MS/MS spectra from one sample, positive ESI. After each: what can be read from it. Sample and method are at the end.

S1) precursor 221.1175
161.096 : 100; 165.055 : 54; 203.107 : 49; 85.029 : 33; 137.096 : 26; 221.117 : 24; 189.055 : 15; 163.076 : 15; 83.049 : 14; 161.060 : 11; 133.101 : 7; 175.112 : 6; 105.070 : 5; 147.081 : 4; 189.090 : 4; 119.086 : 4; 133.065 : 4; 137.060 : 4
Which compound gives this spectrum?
Fragments: 203.107 C13H15O2+, 165.055 C9H9O3+, 163.076 C10H11O2+, 161.096 C11H13O+, 137.096 C9H13O+, 85.029 C4H5O2+. Composition C13H17O3+; not identified further. tR 6.5 min.

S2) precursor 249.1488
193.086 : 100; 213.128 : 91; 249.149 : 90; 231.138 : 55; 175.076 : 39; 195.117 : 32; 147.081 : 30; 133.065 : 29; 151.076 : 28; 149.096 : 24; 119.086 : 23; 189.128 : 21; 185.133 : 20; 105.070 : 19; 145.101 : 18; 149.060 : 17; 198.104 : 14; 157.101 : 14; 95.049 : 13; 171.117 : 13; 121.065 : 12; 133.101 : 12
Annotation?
Composition C15H21O3+; not identified further. tR 6.5 min.

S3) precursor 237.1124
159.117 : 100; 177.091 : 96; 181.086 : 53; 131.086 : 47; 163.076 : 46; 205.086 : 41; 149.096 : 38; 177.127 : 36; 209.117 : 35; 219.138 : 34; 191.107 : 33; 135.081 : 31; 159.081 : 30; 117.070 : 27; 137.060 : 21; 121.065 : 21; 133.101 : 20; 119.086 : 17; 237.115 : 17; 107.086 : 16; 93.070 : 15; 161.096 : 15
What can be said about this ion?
Composition C13H17O4+; not identified further. tR 6.3 min.

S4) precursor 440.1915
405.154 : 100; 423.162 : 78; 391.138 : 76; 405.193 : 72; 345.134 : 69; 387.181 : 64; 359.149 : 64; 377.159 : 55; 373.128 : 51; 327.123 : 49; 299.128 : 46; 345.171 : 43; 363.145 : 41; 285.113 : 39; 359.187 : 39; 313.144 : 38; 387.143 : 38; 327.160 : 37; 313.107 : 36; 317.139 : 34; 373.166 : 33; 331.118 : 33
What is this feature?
C21H30NO9+; most likely C21H26O9 as [M+NH4]+. No structure assigned. tR 6.2 min.

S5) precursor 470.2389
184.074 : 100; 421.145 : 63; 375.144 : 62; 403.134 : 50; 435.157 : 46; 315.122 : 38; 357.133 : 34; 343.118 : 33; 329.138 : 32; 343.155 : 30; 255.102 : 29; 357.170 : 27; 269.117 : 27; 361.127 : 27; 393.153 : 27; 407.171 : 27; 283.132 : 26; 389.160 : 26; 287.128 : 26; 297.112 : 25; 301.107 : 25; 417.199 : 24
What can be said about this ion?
Not annotated. tR 6.7 min.

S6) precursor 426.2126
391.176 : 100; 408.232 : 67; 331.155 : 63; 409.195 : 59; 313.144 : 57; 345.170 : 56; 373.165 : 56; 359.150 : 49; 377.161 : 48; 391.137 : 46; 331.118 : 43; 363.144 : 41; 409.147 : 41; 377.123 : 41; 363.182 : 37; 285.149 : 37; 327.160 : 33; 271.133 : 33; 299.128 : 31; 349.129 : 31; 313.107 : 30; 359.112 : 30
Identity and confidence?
Fragments: 391.176 C21H27O7+, 331.155 C19H23O5+. C21H32NO8+; most likely C21H28O8 as [M+NH4]+. No structure assigned. tR 6.3 min.

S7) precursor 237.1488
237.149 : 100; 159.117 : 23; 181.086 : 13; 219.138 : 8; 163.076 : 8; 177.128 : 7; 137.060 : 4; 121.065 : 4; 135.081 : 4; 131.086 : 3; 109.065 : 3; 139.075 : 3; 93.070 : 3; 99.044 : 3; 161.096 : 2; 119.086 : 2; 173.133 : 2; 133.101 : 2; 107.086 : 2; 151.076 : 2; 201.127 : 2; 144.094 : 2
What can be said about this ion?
C14H21O3+; most likely C14H20O3 as [M+H]+. No structure assigned. tR 6.5 min.

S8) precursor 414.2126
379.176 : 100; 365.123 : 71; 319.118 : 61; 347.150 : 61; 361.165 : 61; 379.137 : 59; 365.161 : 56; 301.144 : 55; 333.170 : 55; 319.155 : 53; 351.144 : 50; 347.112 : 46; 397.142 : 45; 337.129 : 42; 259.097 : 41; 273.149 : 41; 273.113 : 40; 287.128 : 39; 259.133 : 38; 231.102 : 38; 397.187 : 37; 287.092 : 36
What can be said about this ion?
C20H32NO8+; most likely C20H28O8 as [M+NH4]+. No structure assigned. tR 6.4 min.

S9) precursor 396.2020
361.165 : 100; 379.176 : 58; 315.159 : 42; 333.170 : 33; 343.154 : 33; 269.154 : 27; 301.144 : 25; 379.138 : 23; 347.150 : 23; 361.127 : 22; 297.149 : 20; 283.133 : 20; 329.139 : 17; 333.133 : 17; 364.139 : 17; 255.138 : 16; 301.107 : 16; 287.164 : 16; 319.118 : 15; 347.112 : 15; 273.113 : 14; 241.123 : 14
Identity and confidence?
C20H30NO7+; most likely C20H26O7 as [M+NH4]+. No structure assigned. tR 6.3 min.

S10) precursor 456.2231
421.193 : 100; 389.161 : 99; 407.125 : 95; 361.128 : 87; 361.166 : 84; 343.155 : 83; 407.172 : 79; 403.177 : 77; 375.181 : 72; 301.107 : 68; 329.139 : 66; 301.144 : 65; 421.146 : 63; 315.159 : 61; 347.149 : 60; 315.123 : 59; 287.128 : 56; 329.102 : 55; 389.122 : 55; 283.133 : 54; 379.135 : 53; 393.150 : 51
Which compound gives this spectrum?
No confident match or formula. tR 6.6 min.

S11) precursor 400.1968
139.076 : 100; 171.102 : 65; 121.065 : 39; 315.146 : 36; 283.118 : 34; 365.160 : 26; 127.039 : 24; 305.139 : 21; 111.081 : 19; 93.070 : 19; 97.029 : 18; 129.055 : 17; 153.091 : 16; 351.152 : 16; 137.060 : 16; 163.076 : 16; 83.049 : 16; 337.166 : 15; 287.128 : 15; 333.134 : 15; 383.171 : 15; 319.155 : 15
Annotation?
Composition C19H30NO8+; not identified further. tR 6.4 min.

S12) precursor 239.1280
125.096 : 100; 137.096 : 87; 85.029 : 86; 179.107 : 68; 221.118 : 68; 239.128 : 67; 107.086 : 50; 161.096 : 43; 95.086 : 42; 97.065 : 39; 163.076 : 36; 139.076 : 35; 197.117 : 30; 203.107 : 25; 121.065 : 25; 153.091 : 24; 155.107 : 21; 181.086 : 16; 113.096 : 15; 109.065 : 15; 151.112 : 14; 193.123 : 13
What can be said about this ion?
C13H19O4+; most likely C13H18O4 as [M+H]+. No structure assigned. tR 6.2 min.

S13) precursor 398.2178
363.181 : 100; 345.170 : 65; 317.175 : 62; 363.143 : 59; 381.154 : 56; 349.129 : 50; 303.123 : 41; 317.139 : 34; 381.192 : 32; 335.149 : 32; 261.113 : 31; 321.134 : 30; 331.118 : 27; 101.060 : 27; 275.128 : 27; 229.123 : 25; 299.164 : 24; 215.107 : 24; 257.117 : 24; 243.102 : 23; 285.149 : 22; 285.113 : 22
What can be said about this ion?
C20H32NO7+; most likely C20H28O7 as [M+NH4]+. No structure assigned. tR 6.4 min.

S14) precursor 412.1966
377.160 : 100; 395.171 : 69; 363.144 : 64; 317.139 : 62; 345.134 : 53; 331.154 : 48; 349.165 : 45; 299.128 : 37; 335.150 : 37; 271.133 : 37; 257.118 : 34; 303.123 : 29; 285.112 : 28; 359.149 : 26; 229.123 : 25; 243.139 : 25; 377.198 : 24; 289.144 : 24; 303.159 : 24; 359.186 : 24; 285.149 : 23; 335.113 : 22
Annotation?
Fragment formulas: 395.171 C20H27O8+, 377.160 C20H25O7+. C20H30NO8+; most likely C20H26O8 as [M+NH4]+. No structure assigned. tR 6.7 min.

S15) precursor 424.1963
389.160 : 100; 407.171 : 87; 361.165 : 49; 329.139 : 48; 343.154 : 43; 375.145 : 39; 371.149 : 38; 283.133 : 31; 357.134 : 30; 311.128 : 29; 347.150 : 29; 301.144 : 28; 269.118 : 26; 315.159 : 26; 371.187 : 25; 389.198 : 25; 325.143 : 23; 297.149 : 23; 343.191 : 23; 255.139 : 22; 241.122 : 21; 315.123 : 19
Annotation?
C21H30NO8+; most likely C21H26O8 as [M+NH4]+. No structure assigned. tR 6.3 min.

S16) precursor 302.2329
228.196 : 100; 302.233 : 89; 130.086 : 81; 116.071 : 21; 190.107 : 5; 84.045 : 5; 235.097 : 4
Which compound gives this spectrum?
Composition C16H32NO4+; not identified further. tR 6.4 min.

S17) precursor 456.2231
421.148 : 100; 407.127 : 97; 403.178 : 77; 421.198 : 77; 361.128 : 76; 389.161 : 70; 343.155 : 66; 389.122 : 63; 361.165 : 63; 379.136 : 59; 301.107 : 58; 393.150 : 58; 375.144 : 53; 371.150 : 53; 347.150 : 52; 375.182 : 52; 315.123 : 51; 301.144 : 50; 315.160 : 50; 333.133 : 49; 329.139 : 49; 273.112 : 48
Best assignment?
Unassigned. tR 6.2 min.

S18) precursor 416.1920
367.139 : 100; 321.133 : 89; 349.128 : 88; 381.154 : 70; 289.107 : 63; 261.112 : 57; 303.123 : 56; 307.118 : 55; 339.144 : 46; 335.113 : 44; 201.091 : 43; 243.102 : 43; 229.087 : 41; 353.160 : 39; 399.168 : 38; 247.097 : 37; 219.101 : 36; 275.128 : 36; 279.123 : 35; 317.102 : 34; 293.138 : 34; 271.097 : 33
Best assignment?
Fragment formulas: 367.139 C18H23O8+, 349.128 C18H21O7+, 321.133 C17H21O6+. C19H30NO9+; most likely C19H26O9 as [M+NH4]+. No structure assigned. tR 6.5 min.

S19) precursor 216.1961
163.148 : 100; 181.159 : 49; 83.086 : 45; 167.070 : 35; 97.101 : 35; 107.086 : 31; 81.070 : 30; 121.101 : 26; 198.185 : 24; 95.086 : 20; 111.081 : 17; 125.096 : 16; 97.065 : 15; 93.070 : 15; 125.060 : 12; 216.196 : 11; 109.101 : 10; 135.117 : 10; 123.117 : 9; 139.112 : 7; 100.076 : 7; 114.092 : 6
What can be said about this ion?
Composition C12H26NO2+; not identified further. tR 6.6 min.

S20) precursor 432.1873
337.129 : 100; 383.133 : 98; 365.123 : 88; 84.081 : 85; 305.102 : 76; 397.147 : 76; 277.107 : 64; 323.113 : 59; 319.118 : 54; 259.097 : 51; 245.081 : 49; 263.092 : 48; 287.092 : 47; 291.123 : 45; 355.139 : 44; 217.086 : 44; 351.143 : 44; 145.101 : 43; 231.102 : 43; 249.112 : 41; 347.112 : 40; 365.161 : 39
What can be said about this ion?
Assigned ions: 365.123 C18H21O8+, 337.129 C17H21O7+, 323.113 C16H19O7+, 305.102 C16H17O6+. Composition C19H30NO10+; not identified further. tR 6.2 min.

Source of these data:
Source given for the study: Ocean Environmental Samples
Acquired on: Q Exactive
Study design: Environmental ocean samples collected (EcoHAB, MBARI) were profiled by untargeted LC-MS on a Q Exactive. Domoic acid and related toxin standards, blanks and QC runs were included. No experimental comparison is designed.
Method: Q Exactive
Project: 220420 EcoHABMBARI0421 EnvMetabOrbi
